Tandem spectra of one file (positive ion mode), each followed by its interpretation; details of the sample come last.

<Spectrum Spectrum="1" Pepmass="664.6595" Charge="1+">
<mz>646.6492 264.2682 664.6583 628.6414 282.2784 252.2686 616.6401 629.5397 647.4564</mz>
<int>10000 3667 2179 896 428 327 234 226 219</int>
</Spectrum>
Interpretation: [M+H]+ of Cer 18:1;O2/25:0, C43H85NO3 (rule-based lipid annotation). Double-bond positions are not determined. tR 543 s.
Peak assignments: m/z 264.2682 C18H34N+ | m/z 282.2784 C18H36NO+ | m/z 628.6414 C43H82NO+ (2 H2O lost) | m/z 646.6492 C43H84NO2+ (H2O lost) | m/z 664.6583 C43H86NO3+ (precursor)

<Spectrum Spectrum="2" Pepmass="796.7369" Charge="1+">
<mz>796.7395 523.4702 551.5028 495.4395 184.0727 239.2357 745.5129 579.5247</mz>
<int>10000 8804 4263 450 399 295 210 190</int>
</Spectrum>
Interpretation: Lipid: TG 46:0 (C49H94O6, [M+NH4]+). Only the total of carbons and double bonds is known. tR 544 s.
Peak assignments: m/z 495.4395 C31H59O4+ | m/z 523.4702 C33H63O4+ | m/z 551.5028 C35H67O4+ | m/z 796.7395 C49H98NO6+ (precursor)

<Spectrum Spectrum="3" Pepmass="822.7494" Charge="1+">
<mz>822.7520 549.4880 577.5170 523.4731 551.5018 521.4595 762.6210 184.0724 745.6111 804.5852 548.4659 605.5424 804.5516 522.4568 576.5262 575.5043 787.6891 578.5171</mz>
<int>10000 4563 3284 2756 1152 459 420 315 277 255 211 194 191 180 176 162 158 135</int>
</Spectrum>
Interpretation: Likely formula C51H96O6 ([M+NH4]+, ion C51H100NO6+). Estimated probability 0.96. tR 544 s.
Peak assignments: m/z 521.4595 C33H61O4+ | m/z 523.4731 C33H63O4+ | m/z 549.4880 C35H65O4+ | m/z 551.5018 C35H67O4+ | m/z 577.5170 C37H69O4+ | m/z 822.7520 C51H100NO6+ (precursor)

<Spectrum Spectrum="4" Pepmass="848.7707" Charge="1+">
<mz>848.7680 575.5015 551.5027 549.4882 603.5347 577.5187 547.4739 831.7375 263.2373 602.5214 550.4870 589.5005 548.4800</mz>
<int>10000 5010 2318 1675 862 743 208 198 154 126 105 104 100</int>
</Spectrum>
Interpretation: triacylglycerol; TG 50:2; C53H98O6; [M+NH4]+. tR 544 s.
Peak assignments: m/z 547.4739 C35H63O4+ | m/z 549.4882 C35H65O4+ | m/z 551.5027 C35H67O4+ | m/z 575.5015 C37H67O4+ | m/z 577.5187 C37H69O4+ | m/z 603.5347 C39H71O4+ | m/z 848.7680 C53H102NO6+ (precursor)

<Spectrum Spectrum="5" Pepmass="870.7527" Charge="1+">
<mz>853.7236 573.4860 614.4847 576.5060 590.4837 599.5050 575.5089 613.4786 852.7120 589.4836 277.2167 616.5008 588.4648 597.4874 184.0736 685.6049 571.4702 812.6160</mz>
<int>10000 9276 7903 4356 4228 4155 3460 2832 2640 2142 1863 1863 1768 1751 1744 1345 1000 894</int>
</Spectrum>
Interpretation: Composition C53H101NNaO6+; not identified further. This ion alone may not settle the call. Estimated probability 0.96. tR 546 s.
Peak assignments: m/z 277.2167 C18H29O2+ | m/z 571.4702 C35H64NaO4+ | m/z 588.4648 C34H63NNaO5+ | m/z 597.4874 C37H66NaO4+ | m/z 599.5050 C37H68NaO4+ | m/z 613.4786 C37H66NaO5+ | m/z 853.7236 C53H98NaO6+ (NH3 lost)

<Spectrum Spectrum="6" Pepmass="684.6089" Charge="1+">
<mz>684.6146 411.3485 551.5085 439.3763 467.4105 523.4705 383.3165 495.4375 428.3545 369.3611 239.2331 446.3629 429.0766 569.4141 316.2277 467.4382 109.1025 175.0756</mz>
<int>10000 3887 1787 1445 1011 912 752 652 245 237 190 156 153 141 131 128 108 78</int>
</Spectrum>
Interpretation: Composition C41H82NO6+; not identified further. Estimated probability 1.00. tR 549 s.
Peak assignments: m/z 383.3165 C23H43O4+ | m/z 411.3485 C25H47O4+ | m/z 467.4105 C29H55O4+ | m/z 523.4705 C33H63O4+ (C8H19NO2 lost) | m/z 551.5085 C38H65NO+• | m/z 684.6146 C41H82NO6+ (precursor)

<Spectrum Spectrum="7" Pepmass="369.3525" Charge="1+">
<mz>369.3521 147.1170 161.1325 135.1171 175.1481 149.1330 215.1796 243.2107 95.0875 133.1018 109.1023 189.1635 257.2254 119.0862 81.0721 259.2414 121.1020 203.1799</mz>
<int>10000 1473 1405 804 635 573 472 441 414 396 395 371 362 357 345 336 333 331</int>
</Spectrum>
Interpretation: Composition C27H45+; not identified further. Estimated probability 1.00. tR 553 s.
Peak assignments: m/z 109.1023 C8H13+ | m/z 119.0862 C9H11+ | m/z 121.1020 C9H13+ | m/z 133.1018 C10H13+ | m/z 135.1171 C10H15+ | m/z 147.1170 C11H15+ | m/z 149.1330 C11H17+ | m/z 161.1325 C12H17+ | m/z 175.1481 C13H19+ (C14H26 lost) | m/z 189.1635 C14H21+ (C13H24 lost) | m/z 203.1799 C15H23+ (C12H22 lost) | m/z 215.1796 C16H23+ (C11H22 lost) | m/z 243.2107 C18H27+ (C9H18 lost) | m/z 259.2414 C19H31+ (C8H14 lost) | m/z 369.3521 C27H45+ (precursor)

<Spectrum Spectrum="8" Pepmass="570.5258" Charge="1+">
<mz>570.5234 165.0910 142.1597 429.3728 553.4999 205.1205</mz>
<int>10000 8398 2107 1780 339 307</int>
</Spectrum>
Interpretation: Composition C38H68NO2+; not identified further. Estimated probability 0.94. tR 553 s.
Peak assignments: m/z 142.1597 C9H20N+ | m/z 165.0910 C10H13O2+ | m/z 429.3728 C29H49O2+ (C9H19N lost) | m/z 553.4999 C38H65O2+ (NH3 lost) | m/z 570.5234 C38H68NO2+ (precursor)

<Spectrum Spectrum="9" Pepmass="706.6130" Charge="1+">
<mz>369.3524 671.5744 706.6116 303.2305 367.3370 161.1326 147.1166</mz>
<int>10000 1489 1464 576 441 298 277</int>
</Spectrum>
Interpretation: [M+NH4]+ of CE 20:4;O, C47H76O3. Estimated probability 0.99. tR 553 s.
Peak assignments: m/z 367.3370 C27H43+ | m/z 369.3524 C27H45+ | m/z 671.5744 C47H75O2+ (H2O + NH3 lost) | m/z 706.6116 C47H80NO3+ (precursor)

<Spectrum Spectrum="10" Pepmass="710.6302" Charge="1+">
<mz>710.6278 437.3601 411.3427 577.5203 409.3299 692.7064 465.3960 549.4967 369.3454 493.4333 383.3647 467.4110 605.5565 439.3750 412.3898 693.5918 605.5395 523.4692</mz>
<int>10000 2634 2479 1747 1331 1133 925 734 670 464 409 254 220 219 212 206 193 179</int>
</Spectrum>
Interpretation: Lipid: TG 40:1 (C43H80O6, [M+NH4]+). tR 554 s.
Peak assignments: m/z 409.3299 C25H45O4+ | m/z 465.3960 C29H53O4+ | m/z 467.4110 C29H55O4+ | m/z 577.5203 C37H69O4+ (C6H15NO2 lost) | m/z 710.6278 C43H84NO6+ (precursor)

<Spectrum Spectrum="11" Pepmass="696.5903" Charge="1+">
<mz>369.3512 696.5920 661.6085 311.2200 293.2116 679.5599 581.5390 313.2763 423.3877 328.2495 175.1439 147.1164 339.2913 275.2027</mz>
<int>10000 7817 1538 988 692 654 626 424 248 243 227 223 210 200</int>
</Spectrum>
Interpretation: Likely formula C45H74O4 ([M+NH4]+, ion C45H78NO4+). Estimated probability 0.96. tR 555 s.
Peak assignments: m/z 293.2116 C18H29O3+ | m/z 313.2763 C19H37O3+ | m/z 369.3512 C27H45+ | m/z 696.5920 C45H78NO4+ (precursor)

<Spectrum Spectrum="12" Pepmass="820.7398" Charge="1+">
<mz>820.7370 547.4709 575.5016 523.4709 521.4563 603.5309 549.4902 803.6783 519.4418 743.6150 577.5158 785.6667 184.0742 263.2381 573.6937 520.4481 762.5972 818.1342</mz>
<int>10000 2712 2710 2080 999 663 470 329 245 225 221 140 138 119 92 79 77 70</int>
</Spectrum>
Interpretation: Level 3: TG 48:2 | C51H94O6 | [M+NH4]+. tR 557 s.
Peak assignments: m/z 263.2381 C18H31O+ | m/z 519.4418 C33H59O4+ | m/z 521.4563 C33H61O4+ | m/z 523.4709 C33H63O4+ | m/z 547.4709 C35H63O4+ | m/z 549.4902 C35H65O4+ | m/z 575.5016 C37H67O4+ | m/z 820.7370 C51H98NO6+ (precursor)

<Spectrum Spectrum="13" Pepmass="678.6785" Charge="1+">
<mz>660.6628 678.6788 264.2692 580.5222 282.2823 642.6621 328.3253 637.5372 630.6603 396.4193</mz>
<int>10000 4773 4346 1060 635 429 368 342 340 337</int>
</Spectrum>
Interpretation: ceramide; Cer 18:1;O2/26:0; C44H87NO3; [M+H]+. Double-bond positions are not determined. tR 561 s.
Peak assignments: m/z 264.2692 C18H34N+ | m/z 678.6788 C44H88NO3+ (precursor)

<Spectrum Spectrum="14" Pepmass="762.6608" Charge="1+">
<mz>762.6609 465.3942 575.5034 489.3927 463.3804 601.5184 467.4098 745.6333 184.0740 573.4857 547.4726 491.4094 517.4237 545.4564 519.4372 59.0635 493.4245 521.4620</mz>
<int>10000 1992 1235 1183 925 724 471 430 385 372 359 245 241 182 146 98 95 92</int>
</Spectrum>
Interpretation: Lipid: TG 44:3 (C47H84O6, [M+NH4]+). tR 561 s.
Peak assignments: m/z 463.3804 C29H51O4+ | m/z 465.3942 C29H53O4+ | m/z 467.4098 C29H55O4+ | m/z 489.3927 C31H53O4+ | m/z 491.4094 C31H55O4+ | m/z 493.4245 C31H57O4+ | m/z 517.4237 C33H57O4+ | m/z 545.4564 C35H61O4+ | m/z 547.4726 C35H63O4+ | m/z 573.4857 C37H65O4+ (C10H23NO2 lost) | m/z 575.5034 C37H67O4+ (C10H21NO2 lost) | m/z 601.5184 C39H69O4+ (C8H19NO2 lost) | m/z 745.6333 C47H85O6+ (NH3 lost) | m/z 762.6609 C47H88NO6+ (precursor)

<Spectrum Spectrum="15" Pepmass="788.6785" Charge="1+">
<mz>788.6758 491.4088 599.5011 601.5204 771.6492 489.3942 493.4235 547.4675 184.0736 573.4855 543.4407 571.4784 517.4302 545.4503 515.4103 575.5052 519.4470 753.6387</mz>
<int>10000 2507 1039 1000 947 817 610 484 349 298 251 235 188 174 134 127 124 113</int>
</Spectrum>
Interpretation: triacylglycerol; TG 46:4; C49H86O6; [M+NH4]+. tR 565 s.
Peak assignments: m/z 489.3942 C31H53O4+ | m/z 491.4088 C31H55O4+ | m/z 493.4235 C31H57O4+ | m/z 515.4103 C33H55O4+ | m/z 543.4407 C35H59O4+ | m/z 575.5052 C37H67O4+ | m/z 601.5204 C39H69O4+ (C10H21NO2 lost) | m/z 753.6387 C49H85O5+ (H2O + NH3 lost) | m/z 771.6492 C49H87O6+ (NH3 lost) | m/z 788.6758 C49H90NO6+ (precursor)

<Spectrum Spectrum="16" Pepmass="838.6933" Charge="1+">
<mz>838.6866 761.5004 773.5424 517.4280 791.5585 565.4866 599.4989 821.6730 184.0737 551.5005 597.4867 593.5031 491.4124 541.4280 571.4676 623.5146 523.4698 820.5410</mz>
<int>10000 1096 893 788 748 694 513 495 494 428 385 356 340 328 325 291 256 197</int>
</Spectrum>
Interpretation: Level 4: C53H92NO6+. tR 566 s.
Peak assignments: m/z 184.0737 C9H12O4+• | m/z 491.4124 C31H55O4+ | m/z 517.4280 C33H57O4+ | m/z 541.4280 C35H57O4+ | m/z 593.5031 C36H67NO5+• | m/z 597.4867 C39H65O4+ | m/z 623.5146 C37H69NO6+• | m/z 838.6866 C53H92NO6+ (precursor)

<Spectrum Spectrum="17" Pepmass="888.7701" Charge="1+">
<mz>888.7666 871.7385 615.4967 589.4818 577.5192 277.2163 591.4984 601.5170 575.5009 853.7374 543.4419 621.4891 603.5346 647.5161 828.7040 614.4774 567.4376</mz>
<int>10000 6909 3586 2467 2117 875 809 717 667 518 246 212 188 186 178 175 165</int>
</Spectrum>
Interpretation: Likely formula C55H98O7 ([M+NH4]+, ion C55H102NO7+). Estimated probability 0.99. tR 566 s.
Peak assignments: m/z 277.2163 C18H29O2+ | m/z 577.5192 C37H69O4+ | m/z 589.4818 C37H65O5+ | m/z 591.4984 C37H67O5+ | m/z 601.5170 C39H69O4+ | m/z 615.4967 C39H67O5+ | m/z 871.7385 C55H99O7+ (NH3 lost) | m/z 888.7666 C55H102NO7+ (precursor)

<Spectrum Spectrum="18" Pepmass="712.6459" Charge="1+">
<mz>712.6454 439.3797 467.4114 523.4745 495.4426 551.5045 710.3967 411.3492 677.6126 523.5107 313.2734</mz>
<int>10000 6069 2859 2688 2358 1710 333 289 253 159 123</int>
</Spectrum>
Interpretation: [M+NH4]+ of TG 40:0, C43H82O6 (rule-based lipid annotation). tR 568 s.
Peak assignments: m/z 411.3492 C25H47O4+ | m/z 439.3797 C27H51O4+ | m/z 467.4114 C29H55O4+ | m/z 495.4426 C31H59O4+ | m/z 523.4745 C33H63O4+ (C10H23NO2 lost) | m/z 551.5045 C35H67O4+ (C8H19NO2 lost) | m/z 677.6126 C43H81O5+ (H2O + NH3 lost) | m/z 712.6454 C43H86NO6+ (precursor)

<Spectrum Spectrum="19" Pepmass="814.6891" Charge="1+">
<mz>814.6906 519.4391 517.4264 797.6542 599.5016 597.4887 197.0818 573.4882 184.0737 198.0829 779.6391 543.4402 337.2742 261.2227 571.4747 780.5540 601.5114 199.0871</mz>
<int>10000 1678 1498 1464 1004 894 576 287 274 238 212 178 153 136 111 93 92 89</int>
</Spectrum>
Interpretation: Composition C51H92NO6+; not identified further. Estimated probability 0.97. tR 569 s.
Peak assignments: m/z 184.0737 C9H12O4+• | m/z 197.0818 C10H13O4+ | m/z 261.2227 C18H29O+ | m/z 337.2742 C21H37O3+ | m/z 517.4264 C33H57O4+ | m/z 519.4391 C33H59O4+ | m/z 543.4402 C35H59O4+ | m/z 571.4747 C37H63O4+ | m/z 573.4882 C37H65O4+ | m/z 597.4887 C39H65O4+ | m/z 599.5016 C39H67O4+ | m/z 814.6906 C51H92NO6+ (precursor)

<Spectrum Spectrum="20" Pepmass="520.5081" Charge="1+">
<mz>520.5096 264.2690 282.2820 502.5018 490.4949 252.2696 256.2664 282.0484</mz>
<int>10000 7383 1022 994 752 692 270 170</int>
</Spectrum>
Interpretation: ceramide; Cer 18:1;O2/16:0; C34H67NO3; [M+H-H2O]+. tR 570 s.
Peak assignments: m/z 252.2696 C17H34N+ | m/z 264.2690 C18H34N+ | m/z 502.5018 C34H64NO+ (H2O lost) | m/z 520.5096 C34H66NO2+ (precursor)

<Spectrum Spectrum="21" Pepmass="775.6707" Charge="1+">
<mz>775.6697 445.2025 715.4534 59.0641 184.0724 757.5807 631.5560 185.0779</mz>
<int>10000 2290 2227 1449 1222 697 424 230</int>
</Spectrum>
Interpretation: Lipid: SM 39:0;O2 (C44H91N2O6P, [M+H]+). Sum composition; the individual chains are not resolved. tR 571 s.

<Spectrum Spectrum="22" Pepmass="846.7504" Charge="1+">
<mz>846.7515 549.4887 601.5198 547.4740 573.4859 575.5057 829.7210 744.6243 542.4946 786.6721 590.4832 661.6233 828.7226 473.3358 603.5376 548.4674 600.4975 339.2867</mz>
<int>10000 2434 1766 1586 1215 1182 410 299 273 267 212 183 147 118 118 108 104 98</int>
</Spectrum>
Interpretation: [M+NH4]+ of TG 50:3, C53H96O6 (rule-based lipid annotation). tR 572 s.
Peak assignments: m/z 542.4946 C36H64NO2+ | m/z 547.4740 C35H63O4+ | m/z 548.4674 C34H62NO4+ | m/z 549.4887 C35H65O4+ | m/z 573.4859 C37H65O4+ | m/z 575.5057 C37H67O4+ | m/z 601.5198 C39H69O4+ | m/z 603.5376 C39H71O4+ | m/z 744.6243 C47H84O6+• | m/z 786.6721 C50H90O6+• | m/z 846.7515 C53H100NO6+ (precursor)

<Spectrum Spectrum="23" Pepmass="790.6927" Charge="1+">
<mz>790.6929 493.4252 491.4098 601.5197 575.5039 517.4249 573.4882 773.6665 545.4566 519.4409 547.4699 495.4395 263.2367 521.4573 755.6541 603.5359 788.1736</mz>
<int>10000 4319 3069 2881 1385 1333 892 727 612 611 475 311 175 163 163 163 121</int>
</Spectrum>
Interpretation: triacylglycerol; TG 46:3; C49H88O6; [M+NH4]+. tR 578 s.
Peak assignments: m/z 263.2367 C18H31O+ | m/z 491.4098 C31H55O4+ | m/z 493.4252 C31H57O4+ | m/z 495.4395 C31H59O4+ | m/z 517.4249 C33H57O4+ | m/z 519.4409 C33H59O4+ | m/z 545.4566 C35H61O4+ | m/z 573.4882 C37H65O4+ | m/z 575.5039 C37H67O4+ | m/z 601.5197 C39H69O4+ (C10H23NO2 lost) | m/z 773.6665 C49H89O6+ (NH3 lost) | m/z 790.6929 C49H92NO6+ (precursor)

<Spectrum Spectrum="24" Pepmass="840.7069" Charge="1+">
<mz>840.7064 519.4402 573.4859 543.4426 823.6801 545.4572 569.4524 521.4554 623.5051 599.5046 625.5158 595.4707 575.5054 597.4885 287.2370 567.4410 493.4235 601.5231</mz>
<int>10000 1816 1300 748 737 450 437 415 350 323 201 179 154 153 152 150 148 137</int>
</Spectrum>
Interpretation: triacylglycerol; TG 50:6; C53H90O6; [M+NH4]+. tR 579 s.
Peak assignments: m/z 287.2370 C20H31O+ | m/z 493.4235 C31H57O4+ | m/z 519.4402 C33H59O4+ | m/z 521.4554 C33H61O4+ | m/z 543.4426 C35H59O4+ | m/z 545.4572 C35H61O4+ | m/z 567.4410 C37H59O4+ | m/z 573.4859 C37H65O4+ | m/z 575.5054 C37H67O4+ | m/z 595.4707 C39H63O4+ | m/z 597.4885 C39H65O4+ | m/z 599.5046 C39H67O4+ | m/z 601.5231 C39H69O4+ | m/z 623.5051 C41H67O4+ | m/z 823.6801 C53H91O6+ (NH3 lost) | m/z 840.7064 C53H94NO6+ (precursor)

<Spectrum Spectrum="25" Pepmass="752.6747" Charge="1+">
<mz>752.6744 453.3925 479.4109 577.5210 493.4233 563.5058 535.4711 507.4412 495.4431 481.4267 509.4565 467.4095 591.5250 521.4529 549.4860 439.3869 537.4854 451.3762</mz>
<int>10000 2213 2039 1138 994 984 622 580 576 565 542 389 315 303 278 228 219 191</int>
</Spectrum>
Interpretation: Lipid: TG 43:1 (C46H86O6, [M+NH4]+). tR 580 s.
Peak assignments: m/z 453.3925 C28H53O4+ | m/z 467.4095 C29H55O4+ | m/z 479.4109 C30H55O4+ | m/z 481.4267 C30H57O4+ | m/z 495.4431 C31H59O4+ | m/z 507.4412 C32H59O4+ | m/z 509.4565 C32H61O4+ | m/z 535.4711 C34H63O4+ | m/z 549.4860 C35H65O4+ | m/z 563.5058 C36H67O4+ (C10H23NO2 lost) | m/z 577.5210 C37H69O4+ (C9H21NO2 lost) | m/z 591.5250 C37H69NO4+• | m/z 752.6744 C46H90NO6+ (precursor)

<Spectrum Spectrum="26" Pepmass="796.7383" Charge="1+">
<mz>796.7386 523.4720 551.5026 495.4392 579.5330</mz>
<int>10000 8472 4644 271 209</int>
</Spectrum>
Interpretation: Lipid: TG 46:0 (C49H94O6, [M+NH4]+). tR 581 s.
Peak assignments: m/z 523.4720 C33H63O4+ | m/z 551.5026 C35H67O4+ | m/z 796.7386 C49H98NO6+ (precursor)

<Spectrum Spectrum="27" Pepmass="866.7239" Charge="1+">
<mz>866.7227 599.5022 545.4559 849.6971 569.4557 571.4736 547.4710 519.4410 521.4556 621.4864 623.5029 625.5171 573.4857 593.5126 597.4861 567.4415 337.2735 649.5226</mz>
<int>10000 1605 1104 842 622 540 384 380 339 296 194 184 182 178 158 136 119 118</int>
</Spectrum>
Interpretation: Level 3: TG 52:7 | C55H92O6 | [M+NH4]+. Sum composition; the individual chains are not resolved. tR 584 s.
Peak assignments: m/z 337.2735 C21H37O3+ | m/z 519.4410 C33H59O4+ | m/z 521.4556 C33H61O4+ | m/z 545.4559 C35H61O4+ | m/z 547.4710 C35H63O4+ | m/z 567.4415 C37H59O4+ | m/z 569.4557 C37H61O4+ | m/z 571.4736 C37H63O4+ | m/z 573.4857 C37H65O4+ | m/z 593.5126 C37H69O5+ | m/z 597.4861 C39H65O4+ | m/z 599.5022 C39H67O4+ | m/z 621.4864 C41H65O4+ | m/z 623.5029 C41H67O4+ | m/z 625.5171 C41H69O4+ | m/z 649.5226 C43H69O4+ | m/z 849.6971 C55H93O6+ (NH3 lost) | m/z 866.7227 C55H96NO6+ (precursor)

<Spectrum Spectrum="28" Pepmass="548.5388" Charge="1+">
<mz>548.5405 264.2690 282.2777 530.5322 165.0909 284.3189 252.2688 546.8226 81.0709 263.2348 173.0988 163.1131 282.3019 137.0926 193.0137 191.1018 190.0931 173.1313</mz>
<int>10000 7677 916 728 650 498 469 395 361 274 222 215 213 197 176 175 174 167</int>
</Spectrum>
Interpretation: Head-group and chain ions give ceramide: Cer 18:1;O2/18:0, C36H71NO3, [M+H-H2O]+. tR 588 s.
Peak assignments: m/z 81.0709 C6H9+ | m/z 165.0909 C10H13O2+ | m/z 252.2688 C17H34N+ | m/z 264.2690 C18H34N+ | m/z 530.5322 C36H68NO+ (H2O lost) | m/z 548.5405 C36H70NO2+ (precursor)

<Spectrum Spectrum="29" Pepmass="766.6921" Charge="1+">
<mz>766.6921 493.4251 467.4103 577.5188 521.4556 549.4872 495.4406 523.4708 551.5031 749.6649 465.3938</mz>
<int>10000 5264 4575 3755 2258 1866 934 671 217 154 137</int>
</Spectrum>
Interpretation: Level 3: TG 44:1 | C47H88O6 | [M+NH4]+. tR 589 s.
Peak assignments: m/z 467.4103 C29H55O4+ | m/z 493.4251 C31H57O4+ | m/z 495.4406 C31H59O4+ | m/z 521.4556 C33H61O4+ | m/z 523.4708 C33H63O4+ | m/z 549.4872 C35H65O4+ | m/z 551.5031 C35H67O4+ | m/z 577.5188 C37H69O4+ (C10H23NO2 lost) | m/z 766.6921 C47H92NO6+ (precursor)

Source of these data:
Species named by the depositors: Homo sapiens/Rattus norvegicus
Study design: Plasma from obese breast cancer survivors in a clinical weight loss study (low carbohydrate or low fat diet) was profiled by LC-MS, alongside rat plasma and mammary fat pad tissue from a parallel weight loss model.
Sample metadata: method: QTOF positive mode
Dataset: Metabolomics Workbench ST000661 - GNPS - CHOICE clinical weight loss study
